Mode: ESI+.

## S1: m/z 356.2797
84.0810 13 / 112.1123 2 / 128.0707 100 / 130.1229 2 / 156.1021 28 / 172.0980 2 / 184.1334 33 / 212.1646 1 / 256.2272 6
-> Composition C20H38NO4+; not identified further. Estimated probability 0.96. Retention 11.3 min.
Peaks:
84.0810 C5H10N+
128.0707 C6H10NO2+
156.1021 C8H14NO2+
184.1334 C10H18NO2+
256.2272 C15H30NO2+

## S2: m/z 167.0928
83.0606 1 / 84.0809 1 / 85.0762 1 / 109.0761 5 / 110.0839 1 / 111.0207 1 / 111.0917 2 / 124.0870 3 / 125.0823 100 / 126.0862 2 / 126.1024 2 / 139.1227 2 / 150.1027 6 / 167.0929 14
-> C7H11N4O+; most likely C7H10N4O as [M+H]+. No structure assigned. Class: Organonitrogen compounds. Estimated probability 0.95. Retention 11.2 min.
Structure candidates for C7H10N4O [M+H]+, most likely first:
CC(=O)Nc1nc(C)nc(C)n1 (in silico) 0.06
CC(=O)Nc1nnc(C)c(C)n1 (in silico) 0.05
N-[6-(methylamino)pyrimidin-4-yl]acetamide, CNc1cc(NC(C)=O)ncn1 0.04
not listed 0.85
Peaks:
109.0761 C6H9N2+ (CH2N2O lost)
125.0823 C5H9N4+ (C2H2O lost)
167.0929 C7H11N4O+ (precursor)

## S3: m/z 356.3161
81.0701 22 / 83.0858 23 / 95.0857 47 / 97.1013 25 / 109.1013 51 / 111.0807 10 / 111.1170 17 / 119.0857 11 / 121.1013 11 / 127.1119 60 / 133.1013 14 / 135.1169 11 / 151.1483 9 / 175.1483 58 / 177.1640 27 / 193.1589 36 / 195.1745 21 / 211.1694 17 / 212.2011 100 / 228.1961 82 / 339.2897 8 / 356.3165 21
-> Composition C21H42NO3+; not identified further. Estimated probability 0.94. Retention 11.1 min.
Peaks:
81.0701 C6H9+
83.0858 C6H11+
95.0857 C7H11+
97.1013 C7H13+
109.1013 C8H13+
111.0807 C7H11O+
111.1170 C8H15+
119.0857 C9H11+
121.1013 C9H13+
127.1119 C8H15O+
133.1013 C10H13+
135.1169 C10H15+
151.1483 C11H19+
175.1483 C13H19+
177.1640 C13H21+
193.1589 C13H21O+
195.1745 C13H23O+
211.1694 C13H23O2+
212.2011 C13H26NO+
228.1961 C13H26NO2+
339.2897 C21H39O3+ (NH3 lost)
356.3165 C21H42NO3+ (precursor)

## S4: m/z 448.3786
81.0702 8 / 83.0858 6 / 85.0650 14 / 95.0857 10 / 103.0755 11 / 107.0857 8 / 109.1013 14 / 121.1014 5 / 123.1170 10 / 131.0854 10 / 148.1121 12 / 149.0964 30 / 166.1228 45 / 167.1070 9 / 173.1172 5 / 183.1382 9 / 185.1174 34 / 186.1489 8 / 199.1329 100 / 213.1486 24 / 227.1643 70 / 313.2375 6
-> Composition C28H50NO3+; not identified further. Estimated probability 0.91. Retention 11.4 min.
Peaks:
81.0702 C6H9+
83.0858 C6H11+
85.0650 C5H9O+
95.0857 C7H11+
103.0755 C5H11O2+
107.0857 C8H11+
109.1013 C8H13+
121.1014 C9H13+
123.1170 C9H15+
131.0854 C10H11+
148.1121 C10H14N+
149.0964 C10H13O+
166.1228 C10H16NO+
167.1070 C10H15O2+
173.1172 C9H17O3+
183.1382 C11H19O2+
185.1174 C10H17O3+
186.1489 C10H20NO2+
199.1329 C11H19O3+
213.1486 C12H21O3+
227.1643 C13H23O3+

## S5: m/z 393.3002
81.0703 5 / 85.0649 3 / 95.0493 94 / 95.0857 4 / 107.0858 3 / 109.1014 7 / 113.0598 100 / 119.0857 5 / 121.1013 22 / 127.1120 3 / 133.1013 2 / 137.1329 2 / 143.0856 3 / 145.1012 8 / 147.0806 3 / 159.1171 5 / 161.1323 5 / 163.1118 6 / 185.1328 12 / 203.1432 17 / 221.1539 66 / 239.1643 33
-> Composition C24H41O4+; not identified further. Estimated probability 0.95. Retention 11.1 min.
Peaks:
81.0703 C6H9+
95.0493 C6H7O+
109.1014 C8H13+
113.0598 C6H9O2+
119.0857 C9H11+
121.1013 C9H13+
145.1012 C11H13+
159.1171 C12H15+
161.1323 C12H17+
163.1118 C11H15O+
185.1328 C14H17+
203.1432 C14H19O+
221.1539 C14H21O2+
239.1643 C14H23O3+

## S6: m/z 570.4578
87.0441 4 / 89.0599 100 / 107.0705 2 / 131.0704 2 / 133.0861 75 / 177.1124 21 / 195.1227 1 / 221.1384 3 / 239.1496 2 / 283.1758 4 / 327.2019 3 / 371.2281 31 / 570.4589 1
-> C29H64NO9+; most likely C29H60O9 as [M+NH4]+. No structure assigned. Class: Organooxygen compounds. Estimated probability 0.96. Retention 11.1 min.
Structure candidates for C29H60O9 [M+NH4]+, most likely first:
CCCCCCCCCCCC(C)OCCOCCOCCOCCOCCOCCOCCOCCO 0.26
CCCCCCCCCCCCCOCCOCCOCCOCCOCCOCCOCCOCCO 0.14
CCCCCCCCCCC(CC)OCCOCCOCCOCCOCCOCCOCCOCCO (in silico) 0.04
CCCCCCC(CCCCCC)OCCOCCOCCOCCOCCOCCOCCOCCO (in silico) 0.03
not listed 0.53
Peaks:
89.0599 C4H9O2+
133.0861 C6H13O3+
177.1124 C8H17O4+
283.1758 C12H27O7+
371.2281 C16H35O9+
570.4589 C29H64NO9+ (precursor)

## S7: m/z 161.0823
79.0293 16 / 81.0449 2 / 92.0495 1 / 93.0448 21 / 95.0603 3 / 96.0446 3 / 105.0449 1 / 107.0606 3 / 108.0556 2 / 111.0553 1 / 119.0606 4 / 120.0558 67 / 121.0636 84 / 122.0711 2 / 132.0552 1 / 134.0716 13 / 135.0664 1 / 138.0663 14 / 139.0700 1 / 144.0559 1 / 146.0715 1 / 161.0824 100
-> Composition C8H9N4+; not identified further. Estimated probability 1.00. Retention 11.4 min.
Peaks:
79.0293 C4H3N2+ (C4H6N2 lost)
93.0448 C5H5N2+ (C3H4N2 lost)
119.0606 C7H7N2+ (CH2N2 lost)
120.0558 C6H6N3+ (C2H3N lost)
121.0636 C6H7N3+•
134.0716 C7H8N3+ (HCN lost)
161.0824 C8H9N4+ (precursor)

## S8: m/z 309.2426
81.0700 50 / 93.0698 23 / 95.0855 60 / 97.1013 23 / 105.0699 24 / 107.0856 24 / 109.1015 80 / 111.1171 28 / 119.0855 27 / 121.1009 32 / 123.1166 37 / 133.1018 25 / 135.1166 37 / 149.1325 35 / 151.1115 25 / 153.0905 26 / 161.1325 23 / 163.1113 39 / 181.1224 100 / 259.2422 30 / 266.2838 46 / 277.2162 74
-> Composition C19H33O3+; not identified further. Estimated probability 1.00. Retention 11.1 min.
Peaks:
81.0700 C6H9+
93.0698 C7H9+
95.0855 C7H11+
97.1013 C7H13+
105.0699 C8H9+
107.0856 C8H11+
109.1015 C8H13+
111.1171 C8H15+
119.0855 C9H11+
121.1009 C9H13+
123.1166 C9H15+
133.1018 C10H13+
135.1166 C10H15+
149.1325 C11H17+
151.1115 C10H15O+
153.0905 C9H13O2+
161.1325 C12H17+
163.1113 C11H15O+
181.1224 C11H17O2+
277.2162 C18H29O2+ (CH4O lost)

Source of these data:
Source given for the study: environmental samples
Mass spectrometer: Q Exactive
Material: reef water dissolved organic matter
Setting: coral reef
Dataset: Moorea2021 Diel PearlJam Recharge
